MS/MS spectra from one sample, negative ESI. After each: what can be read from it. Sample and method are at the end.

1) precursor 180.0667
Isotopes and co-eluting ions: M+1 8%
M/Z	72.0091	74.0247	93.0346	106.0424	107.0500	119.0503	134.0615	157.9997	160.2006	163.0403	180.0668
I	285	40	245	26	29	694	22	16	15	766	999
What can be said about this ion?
Assigned ions: 163.0403 C9H7O3-, 119.0503 C8H7O-, 93.0346 C6H5O-, 72.0091 C2H2NO2-. Putatively Tyrosine (C9H11NO3, [M-H]-): NC(Cc1ccc(O)cc1)C(=O)O. Compound class: Carboxylic acids and derivatives. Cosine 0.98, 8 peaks. Elutes at 1.1 min. Energy setting: 40.

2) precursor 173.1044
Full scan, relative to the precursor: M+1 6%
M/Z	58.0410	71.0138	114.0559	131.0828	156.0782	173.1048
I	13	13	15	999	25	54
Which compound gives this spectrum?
[M-H]- of C6H14N4O2: Arginine, NC(N)=NCCCC(N)C(=O)O. Class: Carboxylic acids and derivatives. Elutes at 1.1 min. Energy setting: 40.
Structure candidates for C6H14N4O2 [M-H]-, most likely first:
Arginine, NC(N)=NCCCC(N)C(=O)O, p=0.92
other, p=0.08

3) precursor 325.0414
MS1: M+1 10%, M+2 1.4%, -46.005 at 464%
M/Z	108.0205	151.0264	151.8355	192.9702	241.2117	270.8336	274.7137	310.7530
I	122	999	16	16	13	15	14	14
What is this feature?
Not annotated. Elutes at 1.1 min. Energy setting: 40.

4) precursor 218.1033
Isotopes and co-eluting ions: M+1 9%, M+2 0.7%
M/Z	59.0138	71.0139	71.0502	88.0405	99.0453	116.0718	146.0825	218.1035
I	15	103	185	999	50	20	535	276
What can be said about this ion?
Assigned ions: 146.0825 C6H12NO3-, 88.0405 C3H6NO2-, 71.0502 C4H7O-. Level 2: pantothenic acid | C9H17NO5 | [M-H]- | CC(C)(CO)C(O)C(=O)NCCC(=O)O. Belongs to Organic oxygen compounds > Organooxygen compounds. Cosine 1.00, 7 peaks. Elutes at 1.1 min. Energy setting: 40.

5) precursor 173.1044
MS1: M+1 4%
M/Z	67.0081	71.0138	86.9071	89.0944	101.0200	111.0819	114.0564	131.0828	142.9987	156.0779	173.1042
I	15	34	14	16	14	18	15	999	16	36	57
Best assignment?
C6H13N4O2-; most likely C6H14N4O2 as [M-H]-. No structure assigned. Class: Carboxylic acids and derivatives. Elutes at 1.1 min. Energy setting: 40.
Structure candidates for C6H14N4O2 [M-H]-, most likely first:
Arginine, NC(N)=NCCCC(N)C(=O)O, p=0.46
2-amino-4-[carbamimidoyl(methyl)amino]butanoic acid, CN(CCC(N)C(=O)O)C(=N)N, p=0.05
other, p=0.49

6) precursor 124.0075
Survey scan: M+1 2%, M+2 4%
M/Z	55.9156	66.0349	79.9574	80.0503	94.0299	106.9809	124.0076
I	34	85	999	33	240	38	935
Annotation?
[M-H]- of C2H7NO3S: Taurine, NCCS(=O)(=O)O. Class: Organic sulfonic acids and derivatives. Elutes at 1.1 min. Energy setting: 40.
Structure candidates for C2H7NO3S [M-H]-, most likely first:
Taurine, NCCS(=O)(=O)O, p=0.96
other, p=0.04

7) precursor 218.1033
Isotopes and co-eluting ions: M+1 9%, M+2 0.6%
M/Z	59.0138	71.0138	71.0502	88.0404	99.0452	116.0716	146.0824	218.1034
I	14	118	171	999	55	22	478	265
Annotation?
Fragments: 146.0824 C6H12NO3-, 88.0404 C3H6NO2-. [M-H]- of pantothenic acid (C9H17NO5); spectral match. CC(C)(CO)C(O)C(=O)NCCC(=O)O. Belongs to Organooxygen compounds. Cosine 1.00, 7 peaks. Elutes at 1.1 min. Energy setting: 40.

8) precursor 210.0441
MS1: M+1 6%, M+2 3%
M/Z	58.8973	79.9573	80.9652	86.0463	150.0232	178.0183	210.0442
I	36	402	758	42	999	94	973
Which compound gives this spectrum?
Main product ions: 178.0183 C5H8NO4S-, 150.0232 C4H8NO3S-, 80.9652 HO3S-. Ion formula C6H12NO5S-; adduct and structure open. Class: Carboxylic acids and derivatives. Elutes at 1.2 min. Energy setting: 40.

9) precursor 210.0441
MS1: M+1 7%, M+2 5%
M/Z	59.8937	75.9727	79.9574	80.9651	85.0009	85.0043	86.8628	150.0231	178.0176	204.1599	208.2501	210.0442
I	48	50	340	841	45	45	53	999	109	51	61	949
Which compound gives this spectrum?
Main product ions: 178.0176 C5H8NO4S-, 150.0231 C4H8NO3S-, 80.9651 HO3S-. Ion formula C6H12NO5S-; adduct and structure open. Class: Carboxylic acids and derivatives. Elutes at 1.2 min. Energy setting: 40.

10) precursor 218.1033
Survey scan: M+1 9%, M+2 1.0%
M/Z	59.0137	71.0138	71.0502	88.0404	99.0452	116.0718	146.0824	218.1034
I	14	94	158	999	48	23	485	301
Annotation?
Peaks explained: 146.0824 C6H12NO3-, 88.0404 C3H6NO2-, 71.0502 C4H7O-. C9H17NO5, seen as [M-H]-. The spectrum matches pantothenic acid, CC(C)(CO)C(O)C(=O)NCCC(=O)O (MSI level 2). Belongs to Organic oxygen compounds / Organooxygen compounds. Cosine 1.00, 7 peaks. Elutes at 1.3 min. Energy setting: 40.

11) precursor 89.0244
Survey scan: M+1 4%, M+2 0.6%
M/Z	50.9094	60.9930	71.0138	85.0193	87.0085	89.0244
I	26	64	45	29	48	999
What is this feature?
Main product ions: 71.0138 C3H3O2-, 60.9930 CHO3-. C3H5O3-; most likely C3H6O3 as [M-H]-. No structure assigned. Elutes at 1.3 min. Energy setting: 40.
Structure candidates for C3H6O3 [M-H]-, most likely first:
Dihydroxyacetone, O=C(CO)CO, p=0.44
Lactic acid, CC(O)C(=O)O, p=0.22
Glyceraldehyde, O=CC(O)CO, p=0.09
other, p=0.25

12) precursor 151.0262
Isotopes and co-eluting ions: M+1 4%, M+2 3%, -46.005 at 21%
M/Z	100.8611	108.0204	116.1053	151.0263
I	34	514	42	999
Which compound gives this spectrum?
Ion formula C5H3N4O2-; adduct and structure open. Elutes at 1.3 min. Energy setting: 40.

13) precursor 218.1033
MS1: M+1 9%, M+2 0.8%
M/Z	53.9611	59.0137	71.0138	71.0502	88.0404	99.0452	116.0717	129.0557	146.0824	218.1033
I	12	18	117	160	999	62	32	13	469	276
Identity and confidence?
Fragments: 146.0824 C6H12NO3-, 88.0404 C3H6NO2-. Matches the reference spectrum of pantothenic acid. Formula C9H17NO5, ion [M-H]-, structure CC(C)(CO)C(O)C(=O)NCCC(=O)O. Belongs to Organooxygen compounds. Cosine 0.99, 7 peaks. Elutes at 1.3 min. Energy setting: 40.

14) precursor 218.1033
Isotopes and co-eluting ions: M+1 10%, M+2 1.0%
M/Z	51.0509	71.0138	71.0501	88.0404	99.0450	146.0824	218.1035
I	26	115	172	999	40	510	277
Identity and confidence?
Assigned ions: 146.0824 C6H12NO3-, 99.0450 C5H7O2-, 88.0404 C3H6NO2-, 71.0501 C4H7O-, 71.0138 C3H3O2-. Level 2: pantothenic acid | C9H17NO5 | [M-H]- | OCC(C)(C)C(O)C(=O)NCCC(=O)O. Class: Organic oxygen compounds / Organooxygen compounds. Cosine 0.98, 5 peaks. Elutes at 1.4 min. Energy setting: 40.

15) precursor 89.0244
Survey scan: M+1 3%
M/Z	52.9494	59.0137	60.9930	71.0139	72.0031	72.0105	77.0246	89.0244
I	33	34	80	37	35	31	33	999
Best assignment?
Assigned ions: 71.0139 C3H3O2-, 60.9930 CHO3-, 59.0137 C2H3O2-. Ion formula C3H5O3-; adduct and structure open. Elutes at 1.5 min. Energy setting: 40.
Structure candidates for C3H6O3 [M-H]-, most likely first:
oxetane-2,2-diol, OC1(O)CCO1, p=0.16
3-methyloxirane-2,2-diol, CC1OC1(O)O, p=0.10
2-hydroperoxy-3-methyloxirane, CC1OC1OO, p=0.06
Methoxyacetic acid, COCC(=O)O, p=0.06
3-hydroperoxypropanal, O=CCCOO, p=0.04
other, p=0.58

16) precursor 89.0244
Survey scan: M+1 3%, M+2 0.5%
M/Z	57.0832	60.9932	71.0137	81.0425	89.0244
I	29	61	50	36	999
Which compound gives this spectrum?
Assigned ions: 71.0137 C3H3O2-, 60.9932 CHO3-. C3H5O3-; most likely C3H6O3 as [M-H]-. No structure assigned. Class: Organooxygen compounds. Elutes at 1.6 min. Energy setting: 40.
Structure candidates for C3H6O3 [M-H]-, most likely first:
Dihydroxyacetone, O=C(CO)CO, p=0.44
3-methyloxirane-2,2-diol, CC1OC1(O)O, p=0.09
Glyceraldehyde, O=CC(O)CO, p=0.08
other, p=0.39

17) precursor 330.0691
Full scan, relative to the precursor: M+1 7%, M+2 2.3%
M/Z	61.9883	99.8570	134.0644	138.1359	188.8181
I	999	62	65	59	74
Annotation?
Unknown. Elutes at 1.7 min. Energy setting: 40.

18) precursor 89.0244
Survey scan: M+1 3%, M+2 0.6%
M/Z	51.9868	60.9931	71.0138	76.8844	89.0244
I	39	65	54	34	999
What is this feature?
Assigned ions: 71.0138 C3H3O2-, 60.9931 CHO3-. C3H5O3-; most likely C3H6O3 as [M-H]-. No structure assigned. Elutes at 1.7 min. Energy setting: 40.
Structure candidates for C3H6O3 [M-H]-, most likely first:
Dihydroxyacetone, O=C(CO)CO, p=0.44
3-methyloxirane-2,2-diol, CC1OC1(O)O, p=0.09
Lactic acid, CC(O)C(=O)O, p=0.06
other, p=0.41

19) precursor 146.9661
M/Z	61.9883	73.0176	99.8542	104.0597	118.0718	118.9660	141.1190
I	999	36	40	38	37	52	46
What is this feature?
No annotation. Elutes at 2.0 min. Energy setting: 40.

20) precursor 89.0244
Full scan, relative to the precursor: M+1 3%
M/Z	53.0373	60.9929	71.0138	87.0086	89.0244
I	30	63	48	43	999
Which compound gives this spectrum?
Fragments: 71.0138 C3H3O2-, 60.9929 CHO3-. C3H5O3-; most likely C3H6O3 as [M-H]-. No structure assigned. Elutes at 2.0 min. Energy setting: 40.
Structure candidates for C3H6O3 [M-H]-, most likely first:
Dihydroxyacetone, O=C(CO)CO, p=0.44
Lactic acid, CC(O)C(=O)O, p=0.21
Glyceraldehyde, O=CC(O)CO, p=0.09
other, p=0.26

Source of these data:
Species: Mus musculus
MS platform: Thermo Q Exactive HF hybrid Orbitrap
Treatment: room temperature control 23 C
Material: brown adipose tissue
Time: 2 days
Method: negative mode, BEH C18
Genotype: wild type
Study: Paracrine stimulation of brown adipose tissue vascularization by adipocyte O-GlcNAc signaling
